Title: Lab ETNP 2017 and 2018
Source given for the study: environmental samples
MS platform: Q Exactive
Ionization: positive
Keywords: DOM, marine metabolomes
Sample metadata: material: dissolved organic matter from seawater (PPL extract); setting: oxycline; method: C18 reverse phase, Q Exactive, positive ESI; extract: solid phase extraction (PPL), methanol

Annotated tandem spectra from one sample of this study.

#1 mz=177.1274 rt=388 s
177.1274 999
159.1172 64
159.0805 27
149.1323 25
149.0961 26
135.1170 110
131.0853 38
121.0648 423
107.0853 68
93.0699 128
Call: Ion formula C12H17O+; adduct and structure open. Confidence 1.00.
Peak formulas, by exact mass: 93.0699: C7H9+ (C5H8O lost) | 107.0853: C8H11+ (C4H6O lost) | 121.0648: C8H9O+ (C4H8 lost) | 131.0853: C10H11+ (C2H6O lost) | 135.1170: C10H15+ (C2H2O lost) | 149.0961: C10H13O+ (C2H4 lost) | 149.1323: C11H17+ (CO lost) | 159.1172: C12H15+ (H2O lost) | 177.1274: C12H17O+ (precursor)

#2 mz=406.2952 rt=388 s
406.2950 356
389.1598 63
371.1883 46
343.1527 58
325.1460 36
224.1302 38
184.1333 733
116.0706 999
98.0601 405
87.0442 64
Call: Ion formula C24H40NO4+; adduct and structure open. Confidence 0.96.
Peak formulas, by exact mass: 87.0442: C4H7O2+ | 98.0601: C5H8NO+ | 116.0706: C5H10NO2+ | 184.1333: C10H18NO2+ | 406.2950: C24H40NO4+ (precursor)

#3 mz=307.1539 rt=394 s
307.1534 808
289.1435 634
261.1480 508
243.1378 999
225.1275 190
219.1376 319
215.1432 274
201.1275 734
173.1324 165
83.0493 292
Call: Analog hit: a known compound | CC1C(=O)OC2C1CCC1(C)C(=O)C(=O)C(O)C(C)C21 | [M+H]+ | delta +26.0157 | +C2H2. (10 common, 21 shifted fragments) Likely C17H22O5, observed as [M+H]+. The formula is firmer than the structure.
Peak formulas, by exact mass: 83.0493: C5H7O+ | 173.1324: C13H17+ (C4H6O5 lost) | 201.1275: C14H17O+ (C3H6O4 lost) | 215.1432: C15H19O+ (C2H4O4 lost) | 225.1275: C16H17O+ (CH6O4 lost) | 243.1378: C16H19O2+ (CH2O2 + H2O lost) | 261.1480: C16H21O3+ (CH2O2 lost) | 289.1435: C17H21O4+ (H2O lost) | 307.1534: C17H23O5+ (precursor)

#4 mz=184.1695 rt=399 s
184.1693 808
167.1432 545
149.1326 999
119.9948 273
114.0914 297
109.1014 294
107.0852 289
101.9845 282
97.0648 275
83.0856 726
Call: Ion formula C11H22NO+; adduct and structure open. Confidence 1.00.
Peak formulas, by exact mass: 83.0856: C6H11+ (C5H11NO lost) | 97.0648: C6H9O+ (C5H13N lost) | 107.0852: C8H11+ (C3H11NO lost) | 109.1014: C8H13+ (C3H9NO lost) | 114.0914: C6H12NO+ (C5H10 lost) | 149.1326: C11H17+ (H2O + NH3 lost) | 167.1432: C11H19O+ (NH3 lost) | 184.1693: C11H22NO+ (precursor)

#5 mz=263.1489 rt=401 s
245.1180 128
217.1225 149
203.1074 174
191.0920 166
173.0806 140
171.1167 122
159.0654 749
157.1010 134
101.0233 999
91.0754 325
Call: Ion C12H23O6+, likely [M+H]+ of C12H22O6; structure open. Confidence 0.94.
Peak formulas, by exact mass: 91.0754: C4H11O2+ (C8H12O4 lost) | 101.0233: C4H5O3+ (C8H18O3 lost) | 159.0654: C7H11O4+ (C5H12O2 lost) | 173.0806: C8H13O4+ (C4H10O2 lost) | 191.0920: C8H15O5+ (C4H8O lost)
Ranked candidates for C12H22O6 [M+H]+: bis(2-methoxypropyl) butanedioate, COC(C)COC(=O)CCC(=O)OCC(C)OC (0.09) | bis(3-methoxypropyl) butanedioate, COCCCOC(=O)CCC(=O)OCCCOC (in silico) (0.06) | bis(1-methoxypropan-2-yl) butanedioate, COCC(C)OC(=O)CCC(=O)OC(C)COC (in silico) (0.03) | none of these (0.82)

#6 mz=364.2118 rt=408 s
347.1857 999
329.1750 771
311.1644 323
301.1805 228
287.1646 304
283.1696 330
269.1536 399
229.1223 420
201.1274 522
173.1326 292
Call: Ion C20H30NO5+, likely [M+NH4]+ of C20H26O5; structure open. Confidence 0.99.
Peak formulas, by exact mass: 173.1326: C13H17+ (C7H13NO5 lost) | 201.1274: C14H17O+ (C6H13NO4 lost) | 229.1223: C15H17O2+ (C5H13NO3 lost) | 269.1536: C18H21O2+ (C2H9NO3 lost) | 283.1696: C19H23O2+ (CH7NO3 lost) | 287.1646: C18H23O3+ (C2H7NO2 lost) | 301.1805: C19H25O3+ (CH5NO2 lost) | 311.1644: C20H23O3+ (2 H2O + NH3 lost) | 329.1750: C20H25O4+ (H2O + NH3 lost) | 347.1857: C20H27O5+ (NH3 lost)

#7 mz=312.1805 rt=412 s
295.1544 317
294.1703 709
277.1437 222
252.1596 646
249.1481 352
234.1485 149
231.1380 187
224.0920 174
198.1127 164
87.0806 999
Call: Ion formula C16H26NO5+; adduct and structure open. Confidence 0.99.
Peak formulas, by exact mass: 87.0806: C5H11O+ | 198.1127: C10H16NO3+ (C6H10O2 lost) | 224.0920: C11H14NO4+ (C5H12O lost) | 231.1380: C15H19O2+ (CH7NO3 lost) | 234.1485: C14H20NO2+ (C2H6O3 lost) | 249.1481: C15H21O3+ (CH5NO2 lost) | 252.1596: C14H22NO3+ (C2H4O2 lost) | 277.1437: C16H21O4+ (H2O + NH3 lost) | 294.1703: C16H24NO4+ (H2O lost) | 295.1544: C16H23O5+ (NH3 lost)

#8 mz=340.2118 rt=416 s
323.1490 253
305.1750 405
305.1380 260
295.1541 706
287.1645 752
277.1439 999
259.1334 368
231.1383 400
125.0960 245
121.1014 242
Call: Ion formula C18H30NO5+; adduct and structure open. Confidence 1.00.
Peak formulas, by exact mass: 121.1014: C9H13+ | 125.0960: C8H13O+ | 231.1383: C15H19O2+ (C3H11NO3 lost) | 259.1334: C16H19O3+ (C2H11NO2 lost) | 277.1439: C16H21O4+ (C2H9NO lost) | 287.1645: C18H23O3+ (2 H2O + NH3 lost) | 295.1541: C16H23O5+ (C2H7N lost) | 305.1750: C18H25O4+ (H2O + NH3 lost)

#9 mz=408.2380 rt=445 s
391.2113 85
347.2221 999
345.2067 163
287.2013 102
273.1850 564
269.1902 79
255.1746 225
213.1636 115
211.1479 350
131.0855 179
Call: Ion formula C22H34NO6+; adduct and structure open. Confidence 0.97.
Peak formulas, by exact mass: 131.0855: C10H11+ | 211.1479: C16H19+ (C6H15NO6 lost) | 213.1636: C16H21+ (C6H13NO6 lost) | 255.1746: C18H23O+ (C4H11NO5 lost) | 269.1902: C19H25O+ (C3H9NO5 lost) | 273.1850: C18H25O2+ (C4H9NO4 lost) | 287.2013: C19H27O2+ (C3H7NO4 lost) | 345.2067: C21H29O4+ (CH5NO2 lost) | 347.2221: C21H31O4+ (CH3NO2 lost) | 391.2113: C22H31O6+ (NH3 lost)

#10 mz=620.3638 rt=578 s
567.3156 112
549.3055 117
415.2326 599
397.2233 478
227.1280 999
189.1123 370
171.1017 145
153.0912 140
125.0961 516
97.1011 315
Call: Best ion formula, uncertain: C30H54NO12+.
Peak formulas, by exact mass: 97.1011: C7H13+ | 125.0961: C8H13O+ | 153.0912: C9H13O2+ | 171.1017: C9H15O3+ | 189.1123: C9H17O4+ | 227.1280: C12H19O4+ | 397.2233: C21H33O7+ | 415.2326: C21H35O8+ | 549.3055: C30H45O9+ (H9NO3 lost) | 567.3156: C30H47O10+ (2 H2O + NH3 lost)

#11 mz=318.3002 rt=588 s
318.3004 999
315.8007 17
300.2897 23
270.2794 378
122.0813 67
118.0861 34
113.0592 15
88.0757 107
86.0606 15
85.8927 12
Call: Ion formula C18H40NO3+; adduct and structure open. Confidence 0.99.
Peak formulas, by exact mass: 88.0757: C4H10NO+ | 113.0592: C6H9O2+ | 118.0861: C5H12NO2+ | 122.0813: C4H12NO3+ (C14H28 lost) | 270.2794: C17H36NO+ (CH4O2 lost) | 300.2897: C18H38NO2+ (H2O lost) | 318.3004: C18H40NO3+ (precursor)
Ranked candidates for C18H39NO3 [M+H]+: N,N-bis(2-hydroxyethyl)tetradecan-1-amine oxide, CCCCCCCCCCCCCC[N+]([O-])(CCO)CCO (0.27) | none of these (0.73)

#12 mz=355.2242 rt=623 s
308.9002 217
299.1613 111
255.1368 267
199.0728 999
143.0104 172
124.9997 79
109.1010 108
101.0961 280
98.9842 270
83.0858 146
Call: Ion C16H36O6P+, likely [M+H]+ of C16H35O6P; structure open. Confidence 0.97.
Peak formulas, by exact mass: 83.0858: C6H11+ | 98.9842: H4O4P+ | 101.0961: C6H13O+ | 109.1010: C8H13+ | 124.9997: C2H6O4P+ | 143.0104: C2H8O5P+ | 199.0728: C6H16O5P+ (C10H20O lost) | 255.1368: C10H24O5P+ (C6H12O lost) | 299.1613: C12H28O6P+ (C4H8 lost)
Ranked candidates for C16H35O6P [M+H]+: CCCCOCCOP(=O)(OCCCC)OCCOCCCC (in silico) (0.22) | none of these (0.78)

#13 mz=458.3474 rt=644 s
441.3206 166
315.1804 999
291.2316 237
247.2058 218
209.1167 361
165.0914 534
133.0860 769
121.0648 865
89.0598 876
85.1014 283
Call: Ion formula C25H48NO6+; adduct and structure open. Confidence 1.00.
Peak formulas, by exact mass: 85.1014: C6H13+ | 121.0648: C8H9O+ | 165.0914: C10H13O2+ | 209.1167: C12H17O3+ | 247.2058: C17H27O+ | 315.1804: C16H27O6+ (C9H21N lost) | 441.3206: C25H45O6+ (NH3 lost)

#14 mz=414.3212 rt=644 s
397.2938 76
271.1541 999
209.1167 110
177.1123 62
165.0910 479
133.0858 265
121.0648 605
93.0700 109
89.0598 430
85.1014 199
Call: Ion formula C23H44NO5+; adduct and structure open. Confidence 1.00.
Peak formulas, by exact mass: 85.1014: C6H13+ | 93.0700: C7H9+ | 121.0648: C8H9O+ | 165.0910: C10H13O2+ | 209.1167: C12H17O3+ | 271.1541: C14H23O5+ (C9H21N lost) | 397.2938: C23H41O5+ (NH3 lost)

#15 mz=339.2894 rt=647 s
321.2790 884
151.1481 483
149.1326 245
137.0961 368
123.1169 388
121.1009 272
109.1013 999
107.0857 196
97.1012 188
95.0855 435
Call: Ion formula C21H39O3+; adduct and structure open. Confidence 0.99.
Peak formulas, by exact mass: 95.0855: C7H11+ | 97.1012: C7H13+ | 107.0857: C8H11+ | 109.1013: C8H13+ | 121.1009: C9H13+ | 123.1169: C9H15+ | 137.0961: C9H13O+ | 149.1326: C11H17+ (C10H22O3 lost) | 151.1481: C11H19+ (C10H20O3 lost) | 321.2790: C21H37O2+ (H2O lost)

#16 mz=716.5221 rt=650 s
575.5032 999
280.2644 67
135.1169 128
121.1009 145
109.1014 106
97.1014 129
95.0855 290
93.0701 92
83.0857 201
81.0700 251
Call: Lipid: PE 34:2 (C39H74NO8P, [M+H]+). Sum composition; the individual chains are not resolved.
Peak formulas, by exact mass: 81.0700: C6H9+ | 83.0857: C6H11+ | 93.0701: C7H9+ | 95.0855: C7H11+ | 97.1014: C7H13+ | 109.1014: C8H13+ | 121.1009: C9H13+ | 135.1169: C10H15+ | 280.2644: C18H34NO+ | 575.5032: C37H67O4+ (C2H8NO4P lost)
